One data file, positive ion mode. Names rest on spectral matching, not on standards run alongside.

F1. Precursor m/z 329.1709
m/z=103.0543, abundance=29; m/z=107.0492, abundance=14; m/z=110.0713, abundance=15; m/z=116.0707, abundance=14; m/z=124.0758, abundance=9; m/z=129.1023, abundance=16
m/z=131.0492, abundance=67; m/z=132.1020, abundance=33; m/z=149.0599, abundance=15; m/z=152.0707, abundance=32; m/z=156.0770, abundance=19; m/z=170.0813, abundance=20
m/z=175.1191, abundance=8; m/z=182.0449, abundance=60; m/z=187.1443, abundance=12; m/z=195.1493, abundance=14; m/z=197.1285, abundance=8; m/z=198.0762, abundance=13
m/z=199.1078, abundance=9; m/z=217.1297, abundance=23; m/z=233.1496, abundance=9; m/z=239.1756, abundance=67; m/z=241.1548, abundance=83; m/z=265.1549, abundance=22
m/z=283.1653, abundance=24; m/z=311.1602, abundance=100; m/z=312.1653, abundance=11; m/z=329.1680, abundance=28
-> Likely formula C15H24N2O6 ([M+H]+, ion C15H25N2O6+). Estimated probability 0.82. Retention time: 1.5 min.
Annotated peaks: 329.1680: C15H25N2O6+ (precursor) | 311.1602: C15H23N2O5+ (H2O lost) | 283.1653: C14H23N2O4+ (CH2O2 lost) | 265.1549: C14H21N2O3+ (CH2O2 + H2O lost) | 241.1548: C12H21N2O3+ (C3H4O3 lost) | 239.1756: C13H23N2O2+ (C2H2O4 lost) | 233.1496: C10H21N2O4+ (C5H4O2 lost) | 199.1078: C9H15N2O3+ | 198.0762: C9H12NO4+ | 197.1285: C10H17N2O2+ | 195.1493: C11H19N2O+ | 187.1443: C9H19N2O2+ | 182.0449: C8H8NO4+ | 170.0813: C8H12NO3+ | 152.0707: C8H10NO2+ | 149.0599: C9H9O2+ | 132.1020: C6H14NO2+ | 131.0492: C9H7O+ | 124.0758: C7H10NO+ | 116.0707: C5H10NO2+ | 107.0492: C7H7O+ | 103.0543: C8H7+

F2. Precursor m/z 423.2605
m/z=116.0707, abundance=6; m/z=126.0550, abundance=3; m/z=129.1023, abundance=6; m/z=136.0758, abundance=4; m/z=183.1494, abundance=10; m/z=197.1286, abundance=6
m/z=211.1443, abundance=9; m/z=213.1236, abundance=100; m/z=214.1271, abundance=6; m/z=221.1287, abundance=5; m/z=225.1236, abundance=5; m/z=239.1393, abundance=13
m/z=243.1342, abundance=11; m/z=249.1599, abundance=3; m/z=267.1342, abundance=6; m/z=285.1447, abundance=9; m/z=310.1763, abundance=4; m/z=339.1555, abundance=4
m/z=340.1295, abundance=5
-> Likely formula C21H34N4O5 ([M+H]+, ion C21H35N4O5+). Estimated probability 1.00. Retention time: 1.6 min.
Annotated peaks: 310.1763: C15H24N3O4+ | 285.1447: C13H21N2O5+ | 267.1342: C13H19N2O4+ | 243.1342: C11H19N2O4+ | 239.1393: C12H19N2O3+ | 225.1236: C11H17N2O3+ | 221.1287: C12H17N2O2+ | 213.1236: C10H17N2O3+ | 211.1443: C11H19N2O2+ | 197.1286: C10H17N2O2+ | 183.1494: C10H19N2O+ | 116.0707: C5H10NO2+

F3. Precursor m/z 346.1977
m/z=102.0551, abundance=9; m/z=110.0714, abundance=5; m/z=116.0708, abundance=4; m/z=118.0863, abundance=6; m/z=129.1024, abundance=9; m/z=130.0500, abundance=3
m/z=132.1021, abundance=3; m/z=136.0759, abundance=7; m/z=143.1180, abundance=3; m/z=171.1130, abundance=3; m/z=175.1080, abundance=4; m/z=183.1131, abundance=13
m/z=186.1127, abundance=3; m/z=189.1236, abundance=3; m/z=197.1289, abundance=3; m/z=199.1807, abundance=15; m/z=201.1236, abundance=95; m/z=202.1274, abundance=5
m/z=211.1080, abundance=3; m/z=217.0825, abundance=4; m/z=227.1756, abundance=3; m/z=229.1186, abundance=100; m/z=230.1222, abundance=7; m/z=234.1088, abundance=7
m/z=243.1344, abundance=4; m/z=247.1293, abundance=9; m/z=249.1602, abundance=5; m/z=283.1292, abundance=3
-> Likely formula C15H27N3O6 ([M+H]+, ion C15H28N3O6+). Estimated probability 0.98. Retention time: 1.4 min.
Ranked candidates for C15H27N3O6 [M+H]+: 0.10 Val-Glu-Val, CC(C)C(N)C(=O)NC(CCC(=O)O)C(=O)NC(C(=O)O)C(C)C | 0.04 Glu-Val-Val, CC(C)C(NC(=O)C(NC(=O)C(N)CCC(=O)O)C(C)C)C(=O)O | 0.86 something else
Annotated peaks: 249.1602: C14H21N2O2+ (CH7NO4 lost) | 247.1293: C10H19N2O5+ (C5H9NO lost) | 234.1088: C8H16N3O5+ | 229.1186: C10H17N2O4+ | 201.1236: C9H17N2O3+ | 199.1807: C11H23N2O+ | 183.1131: C9H15N2O2+ | 136.0759: C8H10NO+ | 118.0863: C5H12NO2+ | 116.0708: C5H10NO2+ | 110.0714: C5H8N3+ | 102.0551: C4H8NO2+

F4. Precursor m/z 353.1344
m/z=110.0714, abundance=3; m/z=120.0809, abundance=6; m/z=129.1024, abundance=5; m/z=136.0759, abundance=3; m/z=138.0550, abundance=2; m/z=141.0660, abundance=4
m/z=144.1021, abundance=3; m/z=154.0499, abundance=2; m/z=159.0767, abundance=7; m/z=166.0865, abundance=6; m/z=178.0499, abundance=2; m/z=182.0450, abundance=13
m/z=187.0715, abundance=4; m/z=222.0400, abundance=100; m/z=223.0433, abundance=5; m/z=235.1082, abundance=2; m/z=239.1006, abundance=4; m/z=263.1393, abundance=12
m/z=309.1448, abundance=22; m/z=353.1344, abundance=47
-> Likely formula C16H20N2O7 ([M+H]+, ion C16H21N2O7+). Estimated probability 0.86. Retention time: 1.5 min.
Annotated peaks: 353.1344: C16H21N2O7+ (precursor) | 309.1448: C15H21N2O5+ (CO2 lost) | 263.1393: C14H19N2O3+ (C2H2O4 lost) | 222.0400: C10H8NO5+ | 182.0450: C8H8NO4+ | 166.0865: C9H12NO2+ | 159.0767: C6H11N2O3+

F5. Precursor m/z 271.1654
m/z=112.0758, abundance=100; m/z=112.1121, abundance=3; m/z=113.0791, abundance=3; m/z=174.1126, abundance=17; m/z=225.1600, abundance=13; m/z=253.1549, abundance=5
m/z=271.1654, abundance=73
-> Likely formula C13H22N2O4 ([M+H]+, ion C13H23N2O4+). Likely class: Carboxylic acids and derivatives. Estimated probability 0.98. Retention time: 1.5 min.
Annotated peaks: 271.1654: C13H23N2O4+ (precursor) | 253.1549: C13H21N2O3+ (H2O lost) | 225.1600: C12H21N2O2+ (CH2O2 lost) | 174.1126: C8H16NO3+ (C5H7NO lost) | 112.0758: C6H10NO+

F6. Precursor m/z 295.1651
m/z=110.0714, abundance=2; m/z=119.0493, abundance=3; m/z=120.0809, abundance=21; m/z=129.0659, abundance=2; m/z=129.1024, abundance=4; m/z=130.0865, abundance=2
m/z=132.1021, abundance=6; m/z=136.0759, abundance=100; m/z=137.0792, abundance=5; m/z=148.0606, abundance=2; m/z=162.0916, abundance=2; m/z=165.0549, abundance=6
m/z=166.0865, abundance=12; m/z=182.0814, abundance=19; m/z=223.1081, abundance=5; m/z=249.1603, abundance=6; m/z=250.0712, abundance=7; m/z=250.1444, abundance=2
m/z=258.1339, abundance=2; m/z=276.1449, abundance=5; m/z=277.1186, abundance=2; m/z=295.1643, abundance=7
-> Tentative: H-Tyr-Leu-OH (C15H22N2O4, [M+H]+), CC(C)CC(NC(=O)C(N)Cc1ccc(O)cc1)C(=O)O, or a close isomer. Retention time: 1.4 min.
Annotated peaks: 295.1643: C15H23N2O4+ (precursor) | 250.1444: C14H20NO3+ (CH3NO lost) | 249.1603: C14H21N2O2+ (CH2O2 lost) | 166.0865: C9H12NO2+ | 136.0759: C8H10NO+ | 132.1021: C6H14NO2+ | 130.0865: C6H12NO2+ | 119.0493: C8H7O+

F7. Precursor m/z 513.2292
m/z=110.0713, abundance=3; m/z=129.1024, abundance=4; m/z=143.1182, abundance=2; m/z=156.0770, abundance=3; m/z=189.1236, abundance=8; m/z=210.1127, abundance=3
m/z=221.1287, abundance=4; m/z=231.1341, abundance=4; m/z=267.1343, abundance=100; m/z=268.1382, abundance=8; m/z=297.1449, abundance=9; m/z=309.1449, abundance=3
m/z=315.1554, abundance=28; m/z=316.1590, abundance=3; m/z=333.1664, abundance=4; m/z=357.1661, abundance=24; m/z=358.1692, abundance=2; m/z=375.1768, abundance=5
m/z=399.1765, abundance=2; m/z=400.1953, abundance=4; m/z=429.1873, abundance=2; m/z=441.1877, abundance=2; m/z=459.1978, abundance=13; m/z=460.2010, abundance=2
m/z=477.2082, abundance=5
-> Unassigned. Retention time: 1.4 min.

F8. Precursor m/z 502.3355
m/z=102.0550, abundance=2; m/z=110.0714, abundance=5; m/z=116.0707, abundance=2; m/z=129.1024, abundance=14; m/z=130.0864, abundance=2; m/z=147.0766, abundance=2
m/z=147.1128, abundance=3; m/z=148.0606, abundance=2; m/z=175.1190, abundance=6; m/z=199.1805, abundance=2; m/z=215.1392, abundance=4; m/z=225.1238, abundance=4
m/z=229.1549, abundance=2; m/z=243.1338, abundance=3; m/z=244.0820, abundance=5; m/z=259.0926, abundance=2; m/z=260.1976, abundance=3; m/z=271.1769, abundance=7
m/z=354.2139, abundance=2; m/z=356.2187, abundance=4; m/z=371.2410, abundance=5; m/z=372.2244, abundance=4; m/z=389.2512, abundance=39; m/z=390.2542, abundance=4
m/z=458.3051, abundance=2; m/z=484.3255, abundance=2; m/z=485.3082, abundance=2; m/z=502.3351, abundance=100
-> Likely formula C22H43N7O6 ([M+H]+, ion C22H44N7O6+). Estimated probability 0.96. Retention time: 1.4 min.
Annotated peaks: 502.3351: C22H44N7O6+ (precursor) | 485.3082: C22H41N6O6+ (NH3 lost) | 484.3255: C22H42N7O5+ (H2O lost) | 389.2512: C16H33N6O5+ | 372.2244: C16H30N5O5+ | 371.2410: C16H31N6O4+ | 356.2187: C17H30N3O5+ | 354.2139: C16H28N5O4+ | 271.1769: C12H23N4O3+ | 260.1976: C12H26N3O3+ | 259.0926: C10H15N2O6+ | 244.0820: C10H14NO6+ | 243.1338: C11H19N2O4+ | 229.1549: C11H21N2O3+ | 225.1238: C11H17N2O3+ | 215.1392: C10H19N2O3+ | 199.1805: C11H23N2O+ | 175.1190: C6H15N4O2+ | 148.0606: C5H10NO4+ | 147.1128: C6H15N2O2+ | 147.0766: C5H11N2O3+ | 130.0864: C6H12NO2+ | 116.0707: C5H10NO2+ | 110.0714: C5H8N3+ | 102.0550: C4H8NO2+

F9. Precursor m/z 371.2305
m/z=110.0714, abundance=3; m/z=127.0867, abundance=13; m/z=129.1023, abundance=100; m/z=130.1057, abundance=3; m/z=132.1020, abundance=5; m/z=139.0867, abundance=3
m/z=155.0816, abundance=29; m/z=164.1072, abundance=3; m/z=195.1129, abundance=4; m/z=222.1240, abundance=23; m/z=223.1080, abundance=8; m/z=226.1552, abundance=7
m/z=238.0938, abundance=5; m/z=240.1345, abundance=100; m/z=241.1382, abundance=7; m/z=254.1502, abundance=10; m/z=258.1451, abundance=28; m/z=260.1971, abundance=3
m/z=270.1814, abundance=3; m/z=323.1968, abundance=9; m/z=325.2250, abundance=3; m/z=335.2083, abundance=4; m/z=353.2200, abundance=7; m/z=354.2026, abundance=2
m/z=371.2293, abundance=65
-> Ion formula C17H31N4O5+; adduct and structure open. Estimated probability 1.00. Retention time: 1.6 min.
Annotated peaks: 371.2293: C17H31N4O5+ (precursor) | 353.2200: C17H29N4O4+ (H2O lost) | 258.1451: C11H20N3O4+ | 254.1502: C12H20N3O3+ | 240.1345: C11H18N3O3+ | 226.1552: C11H20N3O2+ | 223.1080: C11H15N2O3+ | 222.1240: C11H16N3O2+ | 155.0816: C7H11N2O2+ | 132.1020: C6H14NO2+ | 127.0867: C6H11N2O+

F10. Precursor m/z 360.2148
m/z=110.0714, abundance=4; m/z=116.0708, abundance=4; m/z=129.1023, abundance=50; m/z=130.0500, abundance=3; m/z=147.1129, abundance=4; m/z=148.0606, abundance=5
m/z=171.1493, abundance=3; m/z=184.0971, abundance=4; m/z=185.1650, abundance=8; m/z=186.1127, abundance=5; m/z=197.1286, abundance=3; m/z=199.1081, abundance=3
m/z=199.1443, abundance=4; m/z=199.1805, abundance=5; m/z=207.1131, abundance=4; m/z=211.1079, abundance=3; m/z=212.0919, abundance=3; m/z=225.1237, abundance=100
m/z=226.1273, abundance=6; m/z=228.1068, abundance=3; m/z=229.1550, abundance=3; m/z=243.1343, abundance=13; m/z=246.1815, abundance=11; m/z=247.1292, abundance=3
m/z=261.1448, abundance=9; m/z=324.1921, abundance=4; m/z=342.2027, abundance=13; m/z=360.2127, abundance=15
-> Likely formula C16H29N3O6 ([M+H]+, ion C16H30N3O6+). Estimated probability 0.99. Retention time: 1.6 min.
Annotated peaks: 360.2127: C16H30N3O6+ (precursor) | 342.2027: C16H28N3O5+ (H2O lost) | 261.1448: C11H21N2O5+ (C5H9NO lost) | 246.1815: C11H24N3O3+ | 243.1343: C11H19N2O4+ | 225.1237: C11H17N2O3+ | 199.1805: C11H23N2O+ | 186.1127: C9H16NO3+ | 185.1650: C10H21N2O+ | 148.0606: C5H10NO4+ | 147.1129: C6H15N2O2+

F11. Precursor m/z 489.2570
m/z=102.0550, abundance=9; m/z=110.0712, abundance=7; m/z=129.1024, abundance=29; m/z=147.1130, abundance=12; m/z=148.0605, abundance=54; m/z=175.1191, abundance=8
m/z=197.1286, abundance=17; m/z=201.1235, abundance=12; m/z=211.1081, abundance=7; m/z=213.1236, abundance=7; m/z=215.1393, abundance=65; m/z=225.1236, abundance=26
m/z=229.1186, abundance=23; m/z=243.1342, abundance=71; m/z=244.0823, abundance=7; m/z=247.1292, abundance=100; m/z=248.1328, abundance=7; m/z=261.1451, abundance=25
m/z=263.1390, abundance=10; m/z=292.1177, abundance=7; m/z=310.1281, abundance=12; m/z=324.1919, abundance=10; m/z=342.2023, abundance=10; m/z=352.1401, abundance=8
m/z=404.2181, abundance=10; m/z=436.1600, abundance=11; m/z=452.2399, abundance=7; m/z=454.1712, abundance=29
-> Likely formula C21H36N4O9 ([M+H]+, ion C21H37N4O9+). Likely class: Polypeptides. Estimated probability 0.97. Retention time: 1.4 min.
Annotated peaks: 342.2023: C16H28N3O5+ | 324.1919: C16H26N3O4+ | 310.1281: C15H20NO6+ | 263.1390: C14H19N2O3+ | 261.1451: C11H21N2O5+ | 247.1292: C10H19N2O5+ | 244.0823: C10H14NO6+ | 243.1342: C11H19N2O4+ | 229.1186: C10H17N2O4+ | 225.1236: C11H17N2O3+ | 215.1393: C10H19N2O3+ | 213.1236: C10H17N2O3+ | 211.1081: C10H15N2O3+ | 201.1235: C9H17N2O3+ | 197.1286: C10H17N2O2+ | 175.1191: C6H15N4O2+ | 148.0605: C5H10NO4+ | 147.1130: C6H15N2O2+ | 110.0712: C5H8N3+ | 102.0550: C4H8NO2+

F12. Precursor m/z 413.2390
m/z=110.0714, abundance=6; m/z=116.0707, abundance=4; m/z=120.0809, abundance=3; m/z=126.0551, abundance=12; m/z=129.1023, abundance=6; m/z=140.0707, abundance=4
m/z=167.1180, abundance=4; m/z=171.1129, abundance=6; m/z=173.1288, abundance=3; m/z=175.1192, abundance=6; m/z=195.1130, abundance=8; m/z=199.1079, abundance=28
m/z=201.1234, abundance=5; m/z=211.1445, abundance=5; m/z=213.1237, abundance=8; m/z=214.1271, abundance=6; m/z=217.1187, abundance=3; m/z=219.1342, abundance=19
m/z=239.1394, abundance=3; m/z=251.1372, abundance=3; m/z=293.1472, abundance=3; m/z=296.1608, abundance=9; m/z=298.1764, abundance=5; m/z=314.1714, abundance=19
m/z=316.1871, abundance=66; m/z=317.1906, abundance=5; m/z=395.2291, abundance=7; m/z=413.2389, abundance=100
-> Likely formula C19H32N4O6 ([M+H]+, ion C19H33N4O6+). Likely class: Polypeptides. Estimated probability 0.99. Retention time: 1.4 min.
Ranked candidates for C19H32N4O6 [M+H]+: 0.20 CC(C)C(NC(=O)C(NC(=O)C1CCCN1C(=O)C1CCCN1)C(C)O)C(=O)O (in silico) | 0.80 something else
Annotated peaks: 413.2389: C19H33N4O6+ (precursor) | 395.2291: C19H31N4O5+ (H2O lost) | 316.1871: C14H26N3O5+ (C5H7NO lost) | 314.1714: C14H24N3O5+ (C5H9NO lost) | 298.1764: C14H24N3O4+ | 296.1608: C14H22N3O4+ | 239.1394: C12H19N2O3+ | 219.1342: C9H19N2O4+ | 217.1187: C9H17N2O4+ | 213.1237: C10H17N2O3+ | 211.1445: C11H19N2O2+ | 201.1234: C9H17N2O3+ | 199.1079: C9H15N2O3+ | 195.1130: C10H15N2O2+ | 175.1192: C6H15N4O2+ | 173.1288: C8H17N2O2+ | 171.1129: C8H15N2O2+ | 167.1180: C9H15N2O+ | 140.0707: C7H10NO2+ | 126.0551: C6H8NO2+ | 116.0707: C5H10NO2+ | 110.0714: C5H8N3+

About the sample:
Mass spectrometer: Q Exactive
Preparation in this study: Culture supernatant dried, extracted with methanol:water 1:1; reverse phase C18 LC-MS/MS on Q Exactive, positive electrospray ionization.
Sample metadata: run type: medium control; method: C18 reverse phase, positive mode, Q Exactive; extract: methanol-water (1:1)
Study: Populus trees 153 microbial isolates
Tags: Populus tree, Plant-microbiome
Repository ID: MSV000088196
